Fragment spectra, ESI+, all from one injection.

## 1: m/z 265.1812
151.112 100 C10H15O+ (C6H10O2 lost)
249.185 61
265.179 39 C16H25O3+ (precursor)
71.086 35 C5H11+ (C11H14O3 lost)
99.081 29 C6H11O+ (C10H14O2 lost)
95.086 27 C7H11+ (C9H14O3 lost)
109.102 24 C8H13+ (C8H12O3 lost)
137.096 24 C9H13O+ (C7H12O2 lost)
133.101 23 C10H13+ (C6H12O3 lost)
81.070 23 C6H9+ (C10H16O3 lost)
233.154 22 C15H21O2+ (CH4O lost)
67.055 19 C5H7+ (C11H18O3 lost)
93.070 18 C7H9+ (C9H16O3 lost)
121.101 16 C9H13+ (C7H12O3 lost)
Assignment: Ion formula C16H25O3+; adduct and structure open. RT 607 s.

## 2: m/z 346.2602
251.201 100 C16H27O2+ (C2H9NO3 lost)
201.164 41 C15H21+ (C3H15NO5 lost)
219.174 38 C15H23O+ (C3H13NO4 lost)
297.206 27 C17H29O4+ (CH7NO lost)
95.086 27 C7H11+
265.180 22 C16H25O3+ (C2H11NO2 lost)
135.117 20 C10H15+
109.102 19 C8H13+
81.071 18 C6H9+
252.204 18
121.101 16 C9H13+
221.190 16 C15H25O+ (C3H11NO4 lost)
203.179 14 C15H23+ (C3H13NO5 lost)
67.055 13 C5H7+
Assignment: Ion formula C18H36NO5+; adduct and structure open. RT 614 s.

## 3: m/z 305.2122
305.211 100 C19H29O3+ (precursor)
273.185 49 C18H25O2+ (CH4O lost)
81.070 26 C6H9+
303.195 22
275.201 22 C18H27O2+ (CH2O lost)
95.086 21 C7H11+
133.101 21 C10H13+ (C9H16O3 lost)
121.101 21 C9H13+ (C10H16O3 lost)
161.096 20 C11H13O+ (C8H16O2 lost)
145.101 19 C11H13+ (C8H16O3 lost)
119.086 18 C9H11+ (C10H18O3 lost)
107.086 17 C8H11+ (C11H18O3 lost)
149.096 16 C10H13O+ (C9H16O2 lost)
147.117 16 C11H15+ (C8H14O3 lost)
Assignment: Ion formula C19H29O3+; adduct and structure open. RT 617 s.

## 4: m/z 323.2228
113.060 100 C6H9O2+
291.196 56 C18H27O3+ (CH4O lost)
323.220 56 C19H31O4+ (precursor)
95.086 32 C7H11+
81.071 28 C6H9+
321.204 26
107.086 24 C8H11+
85.065 23 C5H9O+
109.102 23 C8H13+
273.185 23 C18H25O2+ (CH6O2 lost)
133.101 21 C10H13+ (C9H18O4 lost)
121.102 20 C9H13+
93.070 20 C7H9+
125.096 20 C8H13O+ (C11H18O3 lost)
Assignment: Ion formula C19H31O4+; adduct and structure open. RT 612 s.

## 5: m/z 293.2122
293.211 100 C18H29O3+ (precursor)
95.086 40 C7H11+ (C11H18O3 lost)
81.071 35 C6H9+
275.201 34 C18H27O2+ (H2O lost)
109.102 30 C8H13+ (C10H16O3 lost)
121.101 26 C9H13+ (C9H16O3 lost)
107.086 24 C8H11+ (C10H18O3 lost)
93.070 24 C7H9+
135.117 22 C10H15+ (C8H14O3 lost)
67.055 21 C5H7+
83.086 18 C6H11+
133.101 18 C10H13+ (C8H16O3 lost)
69.071 17 C5H9+
147.117 16 C11H15+ (C7H14O3 lost)
Assignment: Ion formula C18H29O3+; adduct and structure open. Likely class: Fatty Acyls. May be an in-source fragment. RT 615 s.

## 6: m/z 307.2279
307.227 100 C19H31O3+ (precursor)
275.201 47 C18H27O2+ (CH4O lost)
151.112 34 C10H15O+ (C9H16O2 lost)
81.071 33 C6H9+
95.086 33 C7H11+
274.189 30
119.086 30 C9H11+ (C10H20O3 lost)
305.211 29
93.070 29 C7H9+
273.185 28 C18H25O2+ (CH6O lost)
277.216 27 C18H29O2+ (CH2O lost)
163.112 26 C11H15O+ (C8H16O2 lost)
121.101 26 C9H13+ (C10H18O3 lost)
107.086 26 C8H11+
Assignment: Ion formula C19H31O3+; adduct and structure open. RT 614 s.

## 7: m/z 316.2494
267.195 100 C16H27O3+ (CH7NO lost)
314.305 56
249.185 34 C16H25O2+ (CH9NO2 lost)
151.112 23 C10H15O+ (C7H19NO3 lost)
281.211 20 C17H29O3+ (H2O + NH3 lost)
95.086 18 C7H11+
133.101 18 C10H13+ (C7H21NO4 lost)
109.101 16 C8H13+
81.070 16 C6H9+
268.199 16
99.081 15 C6H11O+
221.190 12 C15H25O+ (C2H9NO3 lost)
257.153 12
119.086 12 C9H11+ (C8H23NO4 lost)
Assignment: C17H34NO4+; most likely C17H30O4 as [M+NH4]+. No structure assigned. RT 608 s.

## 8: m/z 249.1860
249.185 100 C16H25O2+ (precursor)
111.044 78 C6H7O2+ (C10H18 lost)
95.086 53 C7H11+ (C9H14O2 lost)
195.174 47 C13H23O+ (C3H2O lost)
81.070 39 C6H9+ (C10H16O2 lost)
121.101 39 C9H13+ (C7H12O2 lost)
93.070 39 C7H9+ (C9H16O2 lost)
109.102 32 C8H13+ (C8H12O2 lost)
107.086 32 C8H11+ (C8H14O2 lost)
83.050 31 C5H7O+ (C11H18O lost)
133.101 26 C10H13+ (C6H12O2 lost)
135.117 26 C10H15+ (C6H10O2 lost)
67.055 24 C5H7+ (C11H18O2 lost)
247.169 24
Assignment: Ion formula C16H25O2+; adduct and structure open. RT 613 s.

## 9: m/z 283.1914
209.154 100 C13H21O2+ (C3H6O2 lost)
283.190 97 C16H27O4+ (precursor)
251.164 88 C15H23O3+ (CH4O lost)
109.102 85 C8H13+ (C8H14O4 lost)
95.086 69 C7H11+ (C9H16O4 lost)
269.175 68 C15H25O4+ (CH2 lost)
195.175 56 C13H23O+ (C3H4O3 lost)
111.044 46 C6H7O2+ (C10H20O2 lost)
81.071 44 C6H9+
123.117 43 C9H15+ (C7H12O4 lost)
163.148 43 C12H19+ (C4H8O4 lost)
107.086 42 C8H11+ (C8H16O4 lost)
57.071 41 C4H9+
205.159 41 C14H21O+ (C2H6O3 lost)
Assignment: Ion formula C16H27O4+; adduct and structure open. RT 612 s.

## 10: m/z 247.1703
247.169 100 C16H23O2+ (precursor)
145.101 27 C11H13+ (C5H10O2 lost)
201.164 27 C15H21+ (CH2O2 lost)
159.117 26 C12H15+ (C4H8O2 lost)
191.107 15 C12H15O2+ (C4H8 lost)
221.190 15
133.101 12 C10H13+ (C6H10O2 lost)
124.087 12
95.086 12 C7H11+ (C9H12O2 lost)
119.086 12 C9H11+ (C7H12O2 lost)
121.101 11 C9H13+ (C7H10O2 lost)
107.086 11 C8H11+ (C8H12O2 lost)
173.133 10 C13H17+ (C3H6O2 lost)
203.180 10 C15H23+ (CO2 lost)
Assignment: Ion formula C16H23O2+; adduct and structure open. RT 617 s.

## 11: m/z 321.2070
321.205 100 C19H29O4+ (precursor)
289.180 55 C18H25O3+ (CH4O lost)
247.169 16 C16H23O2+ (C3H6O2 lost)
95.086 13 C7H11+
261.185 12 C17H25O2+ (C2H4O2 lost)
81.071 12 C6H9+
271.169 12 C18H23O2+ (CH6O2 lost)
293.211 11 C18H29O3+ (CO lost)
109.102 11 C8H13+
107.086 11 C8H11+
319.225 10
121.101 10 C9H13+
319.190 10
303.195 10 C19H27O3+ (H2O lost)
Assignment: Ion formula C19H29O4+; adduct and structure open. RT 610 s.

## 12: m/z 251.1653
251.164 100 C15H23O3+ (precursor)
111.044 91 C6H7O2+ (C9H16O lost)
195.175 56 C13H23O+ (C2O2 lost)
95.086 46 C7H11+ (C8H12O3 lost)
81.071 35 C6H9+ (C9H14O3 lost)
83.050 29 C5H7O+ (C10H16O2 lost)
121.101 29 C9H13+ (C6H10O3 lost)
109.102 26 C8H13+ (C7H10O3 lost)
93.070 25 C7H9+ (C8H14O3 lost)
67.055 24 C5H7+ (C10H16O3 lost)
223.169 24 C14H23O2+ (CO lost)
107.086 21 C8H11+ (C7H12O3 lost)
135.117 21 C10H15+ (C5H8O3 lost)
177.164 18 C13H21+ (C2H2O3 lost)
Assignment: Ion formula C15H23O3+; adduct and structure open. RT 612 s.

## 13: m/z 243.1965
229.180 100 C13H25O3+ (CH2 lost)
109.102 57 C8H13+ (C6H14O3 lost)
85.065 56 C5H9O+ (C9H18O2 lost)
95.086 52 C7H11+ (C7H16O3 lost)
175.148 47 C13H19+ (CH8O3 lost)
57.071 41 C4H9+ (C10H18O3 lost)
165.164 32 C12H21+ (C2H6O3 lost)
211.169 28 C13H23O2+ (CH4O lost)
81.070 27 C6H9+ (C8H18O3 lost)
83.086 25 C6H11+ (C8H16O3 lost)
193.159 24 C13H21O+ (CH6O2 lost)
71.050 23 C4H7O+ (C10H20O2 lost)
183.117 22
185.133 22
Assignment: C14H27O3+; most likely C14H26O3 as [M+H]+. No structure assigned. RT 613 s.
Possible structures for C14H26O3 [M+H]+ (probability): 0.13 methyl 11-oxotridecanoate, CCC(=O)CCCCCCCCCC(=O)OC | 0.87 something else

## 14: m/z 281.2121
247.169 100 C16H23O2+ (CH6O lost)
249.185 58 C16H25O2+ (CH4O lost)
281.211 56 C17H29O3+ (precursor)
248.173 52
279.196 28
159.117 23
145.101 22 C11H13+ (C6H16O3 lost)
201.164 22 C15H21+ (C2H8O3 lost)
95.086 21 C7H11+ (C10H18O3 lost)
81.070 17 C6H9+
133.101 15 C10H13+ (C7H16O3 lost)
109.102 15 C8H13+ (C9H16O3 lost)
191.107 14
107.086 14 C8H11+ (C9H18O3 lost)
Assignment: C17H29O3+; most likely C17H28O3 as [M+H]+. No structure assigned. RT 618 s.

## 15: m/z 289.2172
289.216 100 C19H29O2+ (precursor)
133.101 26 C10H13+ (C9H16O2 lost)
119.086 25 C9H11+ (C10H18O2 lost)
95.086 23 C7H11+ (C12H18O2 lost)
147.117 23 C11H15+ (C8H14O2 lost)
271.169 22
81.070 21 C6H9+
145.101 19 C11H13+ (C8H16O2 lost)
105.070 19 C8H9+ (C11H20O2 lost)
107.086 19 C8H11+ (C11H18O2 lost)
159.117 19 C12H15+ (C7H14O2 lost)
93.070 19 C7H9+ (C12H20O2 lost)
121.101 18 C9H13+ (C10H16O2 lost)
131.086 16 C10H11+ (C9H18O2 lost)
Assignment: Ion formula C19H29O2+; adduct and structure open. RT 618 s.

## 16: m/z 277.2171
247.169 100 C16H23O2+ (C2H6 lost)
277.216 76 C18H29O2+ (precursor)
275.201 40
95.086 26 C7H11+ (C11H18O2 lost)
145.101 25 C11H13+ (C7H16O2 lost)
107.086 22 C8H11+ (C10H18O2 lost)
159.117 22 C12H15+ (C6H14O2 lost)
121.101 22 C9H13+ (C9H16O2 lost)
201.164 21 C15H21+ (C3H8O2 lost)
93.070 20 C7H9+ (C11H20O2 lost)
119.086 19 C9H11+ (C9H18O2 lost)
81.070 19 C6H9+ (C12H20O2 lost)
133.101 18 C10H13+ (C8H16O2 lost)
149.023 18
Assignment: Ion formula C18H29O2+; adduct and structure open. RT 619 s.

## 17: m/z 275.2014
275.201 100 C18H27O2+ (precursor)
257.190 20 C18H25O+ (H2O lost)
133.101 14 C10H13+ (C8H14O2 lost)
119.086 14 C9H11+ (C9H16O2 lost)
159.117 12 C12H15+ (C6H12O2 lost)
273.185 12
95.086 12 C7H11+ (C11H16O2 lost)
273.326 12
81.070 11 C6H9+ (C12H18O2 lost)
147.117 11 C11H15+ (C7H12O2 lost)
93.070 10 C7H9+ (C11H18O2 lost)
145.101 10 C11H13+ (C7H14O2 lost)
105.070 10 C8H9+ (C10H18O2 lost)
215.143 9 C15H19O+ (C3H8O lost)
Assignment: Ion formula C18H27O2+; adduct and structure open. Likely class: Fatty Acyls. May be an in-source fragment. RT 615 s.

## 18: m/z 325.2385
275.201 100 C18H27O2+ (CH6O2 lost)
95.086 57 C7H11+
133.101 55 C10H13+ (C9H20O4 lost)
83.086 52 C6H11+
293.211 50 C18H29O3+ (CH4O lost)
81.070 50 C6H9+
99.081 44 C6H11O+
71.086 43 C5H11+
93.070 42 C7H9+
109.102 38 C8H13+
121.101 38 C9H13+
107.086 37 C8H11+
135.117 35 C10H15+ (C9H18O4 lost)
159.117 35 C12H15+ (C7H18O4 lost)
Assignment: Ion formula C19H33O4+; adduct and structure open. RT 616 s.

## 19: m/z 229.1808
229.180 100 C13H25O3+ (precursor)
95.086 77 C7H11+ (C6H14O3 lost)
109.102 58 C8H13+ (C5H12O3 lost)
83.086 48 C6H11+ (C7H14O3 lost)
81.070 37 C6H9+ (C7H16O3 lost)
165.164 33 C12H21+ (CH2O2 + H2O lost)
175.148 27 C13H19+ (3 H2O lost)
135.117 21 C10H15+ (C3H10O3 lost)
69.071 19 C5H9+ (C8H16O3 lost)
97.102 15 C7H13+ (C6H12O3 lost)
211.169 15 C13H23O2+ (H2O lost)
171.117 14
67.055 13 C5H7+ (C8H18O3 lost)
133.101 13 C10H13+ (C3H12O3 lost)
Assignment: Ion formula C13H25O3+; adduct and structure open. RT 608 s.

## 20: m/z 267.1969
249.185 100 C16H25O2+ (H2O lost)
267.195 22 C16H27O3+ (precursor)
250.188 15
95.086 13 C7H11+ (C9H16O3 lost)
98.985 12
81.071 11 C6H9+ (C10H18O3 lost)
109.102 10 C8H13+ (C8H14O3 lost)
221.190 10 C15H25O+ (CH2O2 lost)
147.117 9 C11H15+ (C5H12O3 lost)
265.180 9
121.101 8 C9H13+ (C7H14O3 lost)
133.101 7 C10H13+ (C6H14O3 lost)
119.086 7 C9H11+ (C7H16O3 lost)
67.055 7 C5H7+
Assignment: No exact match. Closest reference: FA 18:2;O3 ([M+H-2H2O]+ 293.2111), shifted by -26.0157 (-C2H2). That gives C16H27O3+. Treat the relationship as a lead only. RT 619 s.

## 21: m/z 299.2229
249.185 100 C16H25O2+ (CH6O2 lost)
95.086 28 C7H11+
81.070 22 C6H9+
69.071 22 C5H9+
109.102 19 C8H13+ (C9H18O4 lost)
250.188 15
221.190 15 C15H25O+ (C2H6O3 lost)
267.195 15 C16H27O3+ (CH4O lost)
83.086 14 C6H11+
186.222 14
137.096 12 C9H13O+ (C8H18O3 lost)
147.117 12 C11H15+ (C6H16O4 lost)
97.102 12 C7H13+
133.101 11 C10H13+ (C7H18O4 lost)
Assignment: Ion formula C17H31O4+; adduct and structure open. RT 618 s.

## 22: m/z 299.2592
299.258 100 C18H35O3+ (precursor)
69.071 29 C5H9+
95.086 29 C7H11+
81.071 23 C6H9+
109.102 20 C8H13+ (C10H22O3 lost)
83.086 17 C6H11+
97.102 13 C7H13+
67.055 13 C5H7+
133.101 12 C10H13+ (C8H22O3 lost)
267.232 12 C17H31O2+ (CH4O lost)
119.086 11 C9H11+ (C9H24O3 lost)
137.096 11 C9H13O+ (C9H22O2 lost)
55.055 11 C4H7+
186.222 10
Assignment: Ion formula C18H35O3+; adduct and structure open. RT 616 s.

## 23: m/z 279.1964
279.195 100 C17H27O3+ (precursor)
95.086 59 C7H11+ (C10H16O3 lost)
137.096 56 C9H13O+ (C8H14O2 lost)
149.023 55
247.169 49 C16H23O2+ (CH4O lost)
81.071 49 C6H9+ (C11H18O3 lost)
223.076 47
109.102 46 C8H13+ (C9H14O3 lost)
277.216 42
121.101 41 C9H13+ (C8H14O3 lost)
251.070 35
93.070 35 C7H9+ (C10H18O3 lost)
67.055 34 C5H7+
107.086 31 C8H11+ (C9H16O3 lost)
Assignment: Ion formula C17H27O3+; adduct and structure open. RT 610 s.

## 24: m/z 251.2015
177.164 100 C13H21+ (C3H6O2 lost)
249.185 99
251.201 86 C16H27O2+ (precursor)
219.174 51 C15H23O+ (CH4O lost)
95.086 50 C7H11+ (C9H16O2 lost)
93.070 46 C7H9+ (C9H18O2 lost)
109.102 43 C8H13+ (C8H14O2 lost)
81.071 41 C6H9+ (C10H18O2 lost)
121.101 36 C9H13+ (C7H14O2 lost)
107.086 31 C8H11+ (C8H16O2 lost)
133.101 30 C10H13+ (C6H14O2 lost)
67.055 26 C5H7+ (C11H20O2 lost)
135.117 26 C10H15+ (C6H12O2 lost)
147.117 24 C11H15+ (C5H12O2 lost)
Assignment: C16H27O2+; most likely C16H26O2 as [M+H]+. No structure assigned. RT 620 s.

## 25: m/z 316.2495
249.185 100 C16H25O2+ (CH9NO2 lost)
267.195 38 C16H27O3+ (CH7NO lost)
221.190 26 C15H25O+ (C2H9NO3 lost)
281.211 21 C17H29O3+ (H2O + NH3 lost)
285.206 19 C16H29O4+ (CH5N lost)
95.086 19 C7H11+
250.188 16
81.071 16 C6H9+
147.117 15 C11H15+ (C6H19NO4 lost)
203.180 15 C15H23+ (C2H11NO4 lost)
257.154 14
121.101 14 C9H13+ (C8H21NO4 lost)
133.101 13 C10H13+ (C7H21NO4 lost)
119.086 13 C9H11+ (C8H23NO4 lost)
Assignment: C17H34NO4+; most likely C17H30O4 as [M+NH4]+. No structure assigned. RT 620 s.

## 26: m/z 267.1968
267.195 100 C16H27O3+ (precursor)
151.112 50 C10H15O+ (C6H12O2 lost)
249.185 31 C16H25O2+ (H2O lost)
71.086 19 C5H11+ (C11H16O3 lost)
99.081 15 C6H11O+ (C10H16O2 lost)
137.096 11 C9H13O+ (C7H14O2 lost)
95.086 11 C7H11+ (C9H16O3 lost)
133.101 10 C10H13+ (C6H14O3 lost)
81.071 9 C6H9+ (C10H18O3 lost)
109.102 8 C8H13+ (C8H14O3 lost)
83.086 8 C6H11+ (C10H16O3 lost)
67.055 8 C5H7+
119.086 7 C9H11+ (C7H16O3 lost)
107.086 7 C8H11+ (C8H16O3 lost)
Assignment: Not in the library, but it fragments like FA 18:3;O offset by -28.0313 = -C2H4. So [M+H]+ of C16H26O3. Most simply C2H4 fewer (chain two carbons shorter), position undetermined. The scaffold is a hypothesis. RT 608 s.

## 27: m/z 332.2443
269.175 100 C15H25O4+ (C2H9NO lost)
251.164 57 C15H23O3+ (C2H11NO2 lost)
283.190 29 C16H27O4+ (CH7NO lost)
195.174 27 C13H23O+ (C4H11NO4 lost)
270.178 16
223.169 14 C14H23O2+ (C3H11NO3 lost)
111.044 13 C6H7O2+
330.336 13
252.168 9
95.086 6 C7H11+
284.194 5
187.148 5 C14H19+ (C3H15NO5 lost)
91.055 5 C7H7+
121.101 4 C9H13+
Assignment: C17H34NO5+; most likely C17H30O5 as [M+NH4]+. No structure assigned. RT 612 s.

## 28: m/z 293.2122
293.211 100 C18H29O3+ (precursor)
263.164 65 C16H23O3+ (C2H6 lost)
95.086 48 C7H11+ (C11H18O3 lost)
81.070 46 C6H9+
221.117 43 C13H17O3+ (C5H12 lost)
109.102 35 C8H13+ (C10H16O3 lost)
121.101 32 C9H13+ (C9H16O3 lost)
107.086 29 C8H11+ (C10H18O3 lost)
93.070 28 C7H9+
275.201 28 C18H27O2+ (H2O lost)
151.112 26 C10H15O+ (C8H14O2 lost)
67.055 26 C5H7+
135.117 26 C10H15+ (C8H14O3 lost)
69.071 25 C5H9+
Assignment: Ion formula C18H29O3+; adduct and structure open. RT 621 s.

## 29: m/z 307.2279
307.226 100 C19H31O3+ (precursor)
275.201 48 C18H27O2+ (CH4O lost)
95.086 40 C7H11+
81.071 37 C6H9+
291.195 35
121.101 27 C9H13+ (C10H18O3 lost)
109.102 26 C8H13+ (C11H18O3 lost)
93.070 25 C7H9+
69.071 24 C5H9+
107.086 24 C8H11+
133.101 23 C10H13+ (C9H18O3 lost)
151.112 23 C10H15O+ (C9H16O2 lost)
119.086 21 C9H11+ (C10H20O3 lost)
277.217 20
Assignment: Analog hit: FA 18:2;O3 | [M+H-2H2O]+ | delta +14.0157 | +CH2. Ion formula C19H31O3+. The scaffold is a hypothesis. RT 620 s.

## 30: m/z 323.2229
291.196 100 C18H27O3+ (CH4O lost)
323.221 70 C19H31O4+ (precursor)
273.185 58 C18H25O2+ (CH6O2 lost)
95.086 57 C7H11+
81.071 53 C6H9+
321.205 49
109.102 46 C8H13+
121.102 43 C9H13+
107.086 42 C8H11+
305.211 42 C19H29O3+ (H2O lost)
93.070 41 C7H9+
133.101 38 C10H13+ (C9H18O4 lost)
119.086 34 C9H11+
123.081 30 C8H11O+
Assignment: Ion formula C19H31O4+; adduct and structure open. RT 617 s.

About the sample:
Listed for the study as a whole: Synechococcus, environmental samples
Instrument: Q Exactive HF-X
Study design: Interlaboratory comparison of LC-MS analysis of marine dissolved organic matter and algal extracts. Runs are replicate injections of DOM samples and blanks from one lab in positive mode.
Preparation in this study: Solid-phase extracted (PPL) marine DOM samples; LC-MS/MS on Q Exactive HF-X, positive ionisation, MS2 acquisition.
Method: positive mode, MS2, Q Exactive HF-X
Dataset: DOM Interlab-LCMS 2021 - lab 18
